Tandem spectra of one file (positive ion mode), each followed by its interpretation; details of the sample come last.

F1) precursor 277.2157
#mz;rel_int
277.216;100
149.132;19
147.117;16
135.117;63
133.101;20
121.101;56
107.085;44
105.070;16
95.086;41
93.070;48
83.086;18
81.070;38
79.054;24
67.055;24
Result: Ion formula C18H29O2+; adduct and structure open. RT = 3.5 min.
Peak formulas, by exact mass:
  67.055 = C5H7+
  79.054 = C6H7+
  81.070 = C6H9+
  83.086 = C6H11+
  93.070 = C7H9+
  95.086 = C7H11+
  105.070 = C8H9+
  107.085 = C8H11+
  121.101 = C9H13+
  133.101 = C10H13+
  135.117 = C10H15+
  147.117 = C11H15+
  149.132 = C11H17+
  277.216 = C18H29O2+ (precursor)

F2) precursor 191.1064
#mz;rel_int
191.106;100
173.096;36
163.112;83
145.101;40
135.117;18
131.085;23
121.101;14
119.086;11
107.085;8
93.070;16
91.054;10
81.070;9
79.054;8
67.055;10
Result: Ion formula C12H15O2+; adduct and structure open. RT = 3.5 min.
Peak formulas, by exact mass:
  67.055 = C5H7+
  79.054 = C6H7+
  81.070 = C6H9+
  91.054 = C7H7+
  93.070 = C7H9+ (loss of C5H6O2)
  107.085 = C8H11+ (loss of C4H4O2)
  119.086 = C9H11+ (loss of C3H4O2)
  121.101 = C9H13+ (loss of C3H2O2)
  131.085 = C10H11+ (loss of C2H4O2)
  135.117 = C10H15+ (loss of C2O2)
  145.101 = C11H13+ (loss of CH2O2)
  163.112 = C11H15O+ (loss of CO)
  173.096 = C12H13O+ (loss of H2O)
  191.106 = C12H15O2+ (precursor)

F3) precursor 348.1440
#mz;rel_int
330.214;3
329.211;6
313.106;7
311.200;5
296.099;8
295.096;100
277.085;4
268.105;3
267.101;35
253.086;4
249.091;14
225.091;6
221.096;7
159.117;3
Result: Likely formula C18H18O6 ([M+NH4]+, ion C18H22NO6+). RT = 3.4 min.
Peak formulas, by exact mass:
  221.096 = C16H13O+
  225.091 = C15H13O2+
  249.091 = C17H13O2+ (loss of CH9NO4)
  253.086 = C16H13O3+ (loss of C2H9NO3)
  267.101 = C17H15O3+ (loss of CH7NO3)
  277.085 = C18H13O3+ (loss of H9NO3)
  295.096 = C18H15O4+ (loss of 2 H2O + NH3)
  313.106 = C18H17O5+ (loss of H2O + NH3)
Chance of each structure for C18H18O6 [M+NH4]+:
  O=C(O)CCc1ccc(O)c(-c2cc(CCC(=O)O)ccc2O)c1: 0.21
  2,2-bis(3-hydroxyphenyl)hexanedioic acid, O=C(O)CCCC(C(=O)O)(c1cccc(O)c1)c1cccc(O)c1: 0.05
  not listed: 0.74

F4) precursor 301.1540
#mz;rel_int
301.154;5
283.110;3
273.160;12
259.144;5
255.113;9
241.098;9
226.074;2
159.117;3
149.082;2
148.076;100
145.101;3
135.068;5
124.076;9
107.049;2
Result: Ion formula C17H21N2O3+; adduct and structure open. RT = 3.5 min.
Peak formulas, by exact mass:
  124.076 = C7H10NO+
  148.076 = C9H10NO+
  241.098 = C14H13N2O2+ (loss of C3H8O)
  255.113 = C15H15N2O2+ (loss of C2H6O)
  259.144 = C15H19N2O2+ (loss of C2H2O)
  273.160 = C16H21N2O2+ (loss of CO)
  301.154 = C17H21N2O3+ (precursor)

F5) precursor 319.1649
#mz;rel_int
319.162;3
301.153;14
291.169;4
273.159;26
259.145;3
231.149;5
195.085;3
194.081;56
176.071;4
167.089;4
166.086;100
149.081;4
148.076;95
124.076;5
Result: Likely formula C17H22N2O4 ([M+H]+, ion C17H23N2O4+). RT = 3.5 min.
Peak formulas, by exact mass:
  124.076 = C7H10NO+
  148.076 = C9H10NO+
  166.086 = C9H12NO2+
  194.081 = C10H12NO3+
  231.149 = C14H19N2O+ (loss of C3H4O3)
  273.159 = C16H21N2O2+ (loss of CH2O2)
  301.153 = C17H21N2O3+ (loss of H2O)
  319.162 = C17H23N2O4+ (precursor)

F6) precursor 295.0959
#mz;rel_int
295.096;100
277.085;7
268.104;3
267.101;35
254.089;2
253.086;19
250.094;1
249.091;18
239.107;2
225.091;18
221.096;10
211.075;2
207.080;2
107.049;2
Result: Ion formula C18H15O4+; adduct and structure open. RT = 3.4 min.
Peak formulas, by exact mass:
  107.049 = C7H7O+
  207.080 = C15H11O+ (loss of C3H4O3)
  211.075 = C14H11O2+ (loss of C4H4O2)
  221.096 = C16H13O+ (loss of C2H2O3)
  225.091 = C15H13O2+ (loss of C3H2O2)
  239.107 = C16H15O2+ (loss of C2O2)
  249.091 = C17H13O2+ (loss of CH2O2)
  253.086 = C16H13O3+ (loss of C2H2O)
  267.101 = C17H15O3+ (loss of CO)
  277.085 = C18H13O3+ (loss of H2O)
  295.096 = C18H15O4+ (precursor)

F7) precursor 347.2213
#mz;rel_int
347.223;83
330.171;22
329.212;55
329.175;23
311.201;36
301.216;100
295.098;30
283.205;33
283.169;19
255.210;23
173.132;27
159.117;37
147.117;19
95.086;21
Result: Likely formula C21H30O4 ([M+H]+, ion C21H31O4+). RT = 3.5 min.
Peak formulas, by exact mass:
  95.086 = C7H11+
  147.117 = C11H15+
  159.117 = C12H15+
  173.132 = C13H17+
  255.210 = C19H27+ (loss of C2H4O4)
  283.169 = C19H23O2+ (loss of C2H8O2)
  283.205 = C20H27O+ (loss of CH2O2 + H2O)
  301.216 = C20H29O2+ (loss of CH2O2)
  311.201 = C21H27O2+ (loss of 2 H2O)
  329.212 = C21H29O3+ (loss of H2O)
  347.223 = C21H31O4+ (precursor)

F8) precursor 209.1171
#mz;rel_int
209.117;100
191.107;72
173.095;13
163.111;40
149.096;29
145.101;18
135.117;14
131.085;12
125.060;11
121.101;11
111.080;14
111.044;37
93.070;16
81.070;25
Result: Ion formula C12H17O3+; adduct and structure open. RT = 3.5 min.
Peak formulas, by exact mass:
  81.070 = C6H9+
  93.070 = C7H9+
  111.044 = C6H7O2+ (loss of C6H10O)
  111.080 = C7H11O+ (loss of C5H6O2)
  121.101 = C9H13+ (loss of C3H4O3)
  125.060 = C7H9O2+ (loss of C5H8O)
  131.085 = C10H11+ (loss of C2H6O3)
  135.117 = C10H15+ (loss of C2H2O3)
  145.101 = C11H13+ (loss of CH2O2 + H2O)
  149.096 = C10H13O+ (loss of C2H4O2)
  163.111 = C11H15O+ (loss of CH2O2)
  173.095 = C12H13O+ (loss of 2 H2O)
  191.107 = C12H15O2+ (loss of H2O)
  209.117 = C12H17O3+ (precursor)

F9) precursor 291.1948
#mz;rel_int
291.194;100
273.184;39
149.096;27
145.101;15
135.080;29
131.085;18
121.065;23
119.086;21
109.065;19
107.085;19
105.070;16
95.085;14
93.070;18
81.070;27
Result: Ion formula C18H27O3+; adduct and structure open. RT = 3.5 min.
Peak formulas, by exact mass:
  81.070 = C6H9+
  93.070 = C7H9+
  95.085 = C7H11+
  105.070 = C8H9+
  107.085 = C8H11+
  109.065 = C7H9O+
  119.086 = C9H11+
  121.065 = C8H9O+
  131.085 = C10H11+
  135.080 = C9H11O+
  145.101 = C11H13+
  149.096 = C10H13O+
  273.184 = C18H25O2+ (loss of H2O)
  291.194 = C18H27O3+ (precursor)

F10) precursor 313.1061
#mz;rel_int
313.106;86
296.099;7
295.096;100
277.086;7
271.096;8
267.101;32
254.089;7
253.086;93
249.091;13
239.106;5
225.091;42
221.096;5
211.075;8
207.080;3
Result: Likely formula C18H16O5 ([M+H]+, ion C18H17O5+). RT = 3.4 min.
Peak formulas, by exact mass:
  211.075 = C14H11O2+
  221.096 = C16H13O+ (loss of C2H4O4)
  225.091 = C15H13O2+ (loss of C3H4O3)
  239.106 = C16H15O2+ (loss of C2H2O3)
  249.091 = C17H13O2+ (loss of CH2O2 + H2O)
  253.086 = C16H13O3+ (loss of C2H4O2)
  267.101 = C17H15O3+ (loss of CH2O2)
  271.096 = C16H15O4+ (loss of C2H2O)
  277.086 = C18H13O3+ (loss of 2 H2O)
  295.096 = C18H15O4+ (loss of H2O)
  313.106 = C18H17O5+ (precursor)

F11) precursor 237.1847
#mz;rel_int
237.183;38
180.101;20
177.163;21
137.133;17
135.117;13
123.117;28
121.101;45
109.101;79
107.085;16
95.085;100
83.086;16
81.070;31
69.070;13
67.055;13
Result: Likely formula C15H24O2 ([M+H]+, ion C15H25O2+). RT = 3.5 min.
Peak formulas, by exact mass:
  67.055 = C5H7+
  69.070 = C5H9+
  81.070 = C6H9+
  83.086 = C6H11+
  95.085 = C7H11+
  107.085 = C8H11+
  109.101 = C8H13+
  121.101 = C9H13+
  123.117 = C9H15+
  135.117 = C10H15+
  137.133 = C10H17+
  177.163 = C13H21+ (loss of C2H4O2)
  237.183 = C15H25O2+ (precursor)

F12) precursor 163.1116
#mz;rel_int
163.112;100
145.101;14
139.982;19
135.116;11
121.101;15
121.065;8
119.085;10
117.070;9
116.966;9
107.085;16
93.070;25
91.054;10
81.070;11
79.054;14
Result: Ion formula C11H15O+; adduct and structure open. RT = 3.5 min.
Peak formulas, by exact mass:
  79.054 = C6H7+ (loss of C5H8O)
  81.070 = C6H9+ (loss of C5H6O)
  91.054 = C7H7+ (loss of C4H8O)
  93.070 = C7H9+ (loss of C4H6O)
  107.085 = C8H11+ (loss of C3H4O)
  117.070 = C9H9+ (loss of C2H6O)
  119.085 = C9H11+ (loss of C2H4O)
  121.065 = C8H9O+ (loss of C3H6)
  121.101 = C9H13+ (loss of C2H2O)
  135.116 = C10H15+ (loss of CO)
  145.101 = C11H13+ (loss of H2O)
  163.112 = C11H15O+ (precursor)

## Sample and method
Organism or sample type: Mus musculus
MS platform: Q Exactive
Study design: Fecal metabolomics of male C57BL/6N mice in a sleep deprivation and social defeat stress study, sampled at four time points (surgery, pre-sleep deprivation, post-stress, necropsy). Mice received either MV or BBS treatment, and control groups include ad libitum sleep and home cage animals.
Strain: C57BL/6N
Sleep: sleep deprivation
Extract: methanol-water (1:1)
Material: stool
Time: surgery
Latitude and longitude as deposited: 42.06 N, 87.67 W
Treatment: MV
Method: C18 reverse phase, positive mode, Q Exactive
Title: ONR Primary - Stool
